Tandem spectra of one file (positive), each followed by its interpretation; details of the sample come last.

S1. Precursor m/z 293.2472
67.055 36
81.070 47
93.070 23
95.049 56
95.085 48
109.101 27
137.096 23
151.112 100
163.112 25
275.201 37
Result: Ion formula C19H33O2+; adduct and structure open. Confidence 0.91. Observed at 7.1 min.
Peak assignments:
- m/z 67.055 C5H7+
- m/z 81.070 C6H9+
- m/z 93.070 C7H9+
- m/z 95.049 C6H7O+
- m/z 95.085 C7H11+
- m/z 109.101 C8H13+
- m/z 137.096 C9H13O+
- m/z 151.112 C10H15O+
- m/z 163.112 C11H15O+

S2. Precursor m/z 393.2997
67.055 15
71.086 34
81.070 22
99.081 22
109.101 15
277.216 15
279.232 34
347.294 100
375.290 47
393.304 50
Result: Ion formula C24H41O4+; adduct and structure open. Confidence 0.99. Observed at 7.1 min.
Peak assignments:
- m/z 67.055 C5H7+
- m/z 71.086 C5H11+
- m/z 81.070 C6H9+
- m/z 99.081 C6H11O+
- m/z 109.101 C8H13+
- m/z 277.216 C18H29O2+
- m/z 279.232 C18H31O2+
- m/z 347.294 C23H39O2+ (CH2O2 lost)
- m/z 375.290 C24H39O3+ (H2O lost)
- m/z 393.304 C24H41O4+ (precursor)

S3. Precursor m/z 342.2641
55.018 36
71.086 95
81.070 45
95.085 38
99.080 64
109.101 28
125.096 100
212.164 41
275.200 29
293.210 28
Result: Ion formula C19H36NO4+; adduct and structure open. Confidence 0.98. Observed at 7.2 min.
Peak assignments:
- m/z 55.018 C3H3O+
- m/z 71.086 C5H11+
- m/z 81.070 C6H9+
- m/z 95.085 C7H11+
- m/z 99.080 C6H11O+
- m/z 109.101 C8H13+
- m/z 125.096 C8H13O+
- m/z 212.164 C12H22NO2+
- m/z 275.200 C18H27O2+ (CH9NO2 lost)
- m/z 293.210 C18H29O3+ (CH7NO lost)

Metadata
Source given for the study: environmental samples
MS platform: Q Exactive
This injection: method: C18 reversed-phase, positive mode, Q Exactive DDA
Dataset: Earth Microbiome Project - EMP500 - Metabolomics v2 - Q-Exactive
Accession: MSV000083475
